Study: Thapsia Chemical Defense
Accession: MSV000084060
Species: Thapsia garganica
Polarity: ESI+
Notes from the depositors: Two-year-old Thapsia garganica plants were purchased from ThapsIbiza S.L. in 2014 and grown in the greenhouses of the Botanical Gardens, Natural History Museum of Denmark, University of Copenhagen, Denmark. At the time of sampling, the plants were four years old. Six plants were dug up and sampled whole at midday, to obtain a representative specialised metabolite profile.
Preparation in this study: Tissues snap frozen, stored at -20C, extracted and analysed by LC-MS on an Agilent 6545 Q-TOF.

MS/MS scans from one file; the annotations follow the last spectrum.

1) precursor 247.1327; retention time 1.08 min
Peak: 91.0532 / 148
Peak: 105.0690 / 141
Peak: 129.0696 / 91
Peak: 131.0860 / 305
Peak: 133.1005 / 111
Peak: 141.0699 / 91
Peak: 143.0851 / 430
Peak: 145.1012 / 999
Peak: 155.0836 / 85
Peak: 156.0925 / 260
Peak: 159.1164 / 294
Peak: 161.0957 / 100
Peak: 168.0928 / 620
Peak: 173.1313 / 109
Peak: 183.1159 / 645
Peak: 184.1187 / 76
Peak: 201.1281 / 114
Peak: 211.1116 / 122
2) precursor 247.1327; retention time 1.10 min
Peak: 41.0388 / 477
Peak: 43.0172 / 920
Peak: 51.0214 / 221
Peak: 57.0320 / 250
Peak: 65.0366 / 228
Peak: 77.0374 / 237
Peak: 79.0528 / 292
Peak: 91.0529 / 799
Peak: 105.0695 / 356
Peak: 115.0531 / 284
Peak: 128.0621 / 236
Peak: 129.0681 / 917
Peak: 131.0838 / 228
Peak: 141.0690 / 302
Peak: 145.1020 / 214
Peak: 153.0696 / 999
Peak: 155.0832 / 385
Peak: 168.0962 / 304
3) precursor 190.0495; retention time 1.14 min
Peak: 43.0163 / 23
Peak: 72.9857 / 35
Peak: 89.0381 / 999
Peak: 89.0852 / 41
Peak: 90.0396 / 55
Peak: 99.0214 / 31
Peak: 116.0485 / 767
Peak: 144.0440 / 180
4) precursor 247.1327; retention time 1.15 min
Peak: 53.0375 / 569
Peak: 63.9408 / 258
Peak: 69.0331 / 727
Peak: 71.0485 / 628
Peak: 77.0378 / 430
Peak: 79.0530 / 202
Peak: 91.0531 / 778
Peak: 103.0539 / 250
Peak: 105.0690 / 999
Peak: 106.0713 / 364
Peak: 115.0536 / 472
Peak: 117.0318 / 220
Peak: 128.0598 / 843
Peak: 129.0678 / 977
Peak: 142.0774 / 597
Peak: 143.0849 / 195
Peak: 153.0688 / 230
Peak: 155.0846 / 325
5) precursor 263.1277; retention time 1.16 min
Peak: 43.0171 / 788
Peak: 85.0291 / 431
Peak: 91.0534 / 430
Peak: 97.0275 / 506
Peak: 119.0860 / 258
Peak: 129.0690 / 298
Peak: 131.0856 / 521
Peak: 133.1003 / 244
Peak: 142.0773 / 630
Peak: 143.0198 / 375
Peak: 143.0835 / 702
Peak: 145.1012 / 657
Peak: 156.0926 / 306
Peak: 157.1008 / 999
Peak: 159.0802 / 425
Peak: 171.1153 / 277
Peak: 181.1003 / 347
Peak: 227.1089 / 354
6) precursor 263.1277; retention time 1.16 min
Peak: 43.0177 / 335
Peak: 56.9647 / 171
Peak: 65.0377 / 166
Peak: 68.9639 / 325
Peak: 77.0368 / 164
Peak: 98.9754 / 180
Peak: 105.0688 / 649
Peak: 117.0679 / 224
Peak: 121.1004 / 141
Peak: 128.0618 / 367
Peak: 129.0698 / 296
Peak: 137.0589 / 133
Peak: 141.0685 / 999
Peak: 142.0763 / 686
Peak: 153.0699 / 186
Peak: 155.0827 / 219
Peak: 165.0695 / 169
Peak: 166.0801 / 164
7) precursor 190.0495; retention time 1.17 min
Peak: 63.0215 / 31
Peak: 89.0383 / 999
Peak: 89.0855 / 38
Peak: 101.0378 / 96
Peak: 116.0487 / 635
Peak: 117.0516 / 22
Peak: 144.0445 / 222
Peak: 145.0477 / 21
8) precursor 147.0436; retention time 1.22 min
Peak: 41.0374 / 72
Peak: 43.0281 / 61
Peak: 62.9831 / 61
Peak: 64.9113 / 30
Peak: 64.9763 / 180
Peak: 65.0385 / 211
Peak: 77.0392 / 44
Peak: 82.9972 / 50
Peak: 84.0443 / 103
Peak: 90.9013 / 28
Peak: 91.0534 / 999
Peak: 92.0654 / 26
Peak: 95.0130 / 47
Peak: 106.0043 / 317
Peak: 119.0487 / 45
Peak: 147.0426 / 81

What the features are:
1 (247.1327): The ion is C15H19O3+.
Peaks: 91.0532 = C7H7+ | 105.0690 = C8H9+ | 129.0696 = C10H9+ | 131.0860 = C10H11+ | 133.1005 = C10H13+ | 141.0699 = C11H9+ | 143.0851 = C11H11+ | 145.1012 = C11H13+ | 156.0925 = C12H12+• | 159.1164 = C12H15+ (loss of C3H4O3) | 161.0957 = C11H13O+ (loss of C4H6O2) | 168.0928 = C13H12+• | 173.1313 = C13H17+ (loss of C2H2O3) | 183.1159 = C14H15+ (loss of CH2O2 + H2O) | 201.1281 = C14H17O+ (loss of CH2O2) | 211.1116 = C15H15O+ (loss of 2 H2O)
2 (247.1327): Ion C15H19O3+, likely [M+H]+ of C15H18O3; structure open. (p = 1.00).
Candidates for C15H18O3 [M+H]+, with the chance of each: 0.17 Loxoprofen, CC(C(=O)O)c1ccc(CC2CCCC2=O)cc1 | 0.05 8-Epi-Xanthatine, C=C1C(=O)OC2CC(C)C(C=CC(C)=O)=CCC12 | 0.78 none of these
Peaks: 41.0388 = C3H5+ | 43.0172 = C2H3O+ | 77.0374 = C6H5+ | 79.0528 = C6H7+ | 91.0529 = C7H7+ | 105.0695 = C8H9+ | 115.0531 = C9H7+ | 128.0621 = C10H8+• | 141.0690 = C11H9+ | 153.0696 = C12H9+ (loss of C3H10O3)
3 (190.0495): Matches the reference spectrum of Kynurenic acid. Formula C10H7NO3, ion [M+H]+, structure O=C(O)c1cc(=O)c2ccccc2[nH]1. Compound class: Organoheterocyclic compounds / Quinolines and derivatives.
Peaks: 89.0381 = C7H5+ | 116.0485 = C8H6N+ (loss of C2H2O3) | 144.0440 = C9H6NO+ (loss of CH2O2)
4 (247.1327): Ion C15H19O3+, likely [M+H]+ of C15H18O3; structure open. (p = 0.98).
Candidates for C15H18O3 [M+H]+, with the chance of each: 0.17 Loxoprofen, CC(C(=O)O)c1ccc(CC2CCCC2=O)cc1 | 0.07 CC1=CC(=O)CC2(C)CC3OC(=O)C(C)=C3CC12 | 0.05 8-Epi-Xanthatine, C=C1C(=O)OC2CC(C)C(C=CC(C)=O)=CCC12 | 0.71 none of these
Peaks: 53.0375 = C4H5+ | 69.0331 = C4H5O+ | 71.0485 = C4H7O+ | 77.0378 = C6H5+ | 79.0530 = C6H7+ | 91.0531 = C7H7+ | 103.0539 = C8H7+ | 105.0690 = C8H9+ | 115.0536 = C9H7+ | 142.0774 = C11H10+• | 143.0849 = C11H11+ | 153.0688 = C12H9+ (loss of C3H10O3) | 155.0846 = C12H11+ (loss of C3H8O3)
5 (263.1277): Ion C15H19O4+, likely [M+H]+ of C15H18O4; structure open. (p = 0.91).
Peaks: 43.0171 = C2H3O+ | 85.0291 = C4H5O2+ | 91.0534 = C7H7+ | 97.0275 = C5H5O2+ | 119.0860 = C9H11+ | 129.0690 = C10H9+ | 131.0856 = C10H11+ | 133.1003 = C10H13+ | 142.0773 = C11H10+• | 145.1012 = C11H13+ | 156.0926 = C12H12+• | 157.1008 = C12H13+ | 159.0802 = C11H11O+ | 171.1153 = C13H15+ (loss of C2H4O4) | 181.1003 = C14H13+ (loss of CH6O4)
6 (263.1277): Ion C15H19O4+, likely [M+H]+ of C15H18O4; structure open.
Peaks: 43.0177 = C2H3O+ | 65.0377 = C5H5+ | 105.0688 = C8H9+ | 121.1004 = C9H13+ | 128.0618 = C10H8+• | 129.0698 = C10H9+ | 137.0589 = C8H9O2+ | 141.0685 = C11H9+ | 142.0763 = C11H10+• | 153.0699 = C12H9+ | 165.0695 = C13H9+ (loss of C2H10O4)
7 (190.0495): C10H7NO3, seen as [M+H]+. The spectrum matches Kynurenic acid, c12ccccc1[nH]c(C(=O)O)cc2=O (MSI level 2). Belongs to Organoheterocyclic compounds > Quinolines and derivatives.
Peaks: 63.0215 = C5H3+ | 89.0383 = C7H5+ | 101.0378 = C8H5+ (loss of C2H3NO3) | 116.0487 = C8H6N+ (loss of C2H2O3) | 144.0445 = C9H6NO+ (loss of CH2O2)
8 (147.0436): The ion is C9H7O2+. (p = 0.99).
Peaks: 65.0385 = C5H5+ (loss of C4H2O2) | 77.0392 = C6H5+ (loss of C3H2O2) | 91.0534 = C7H7+ (loss of C2O2) | 95.0130 = C5H3O2+ (loss of C4H4) | 119.0487 = C8H7O+ (loss of CO) | 147.0426 = C9H7O2+ (precursor)
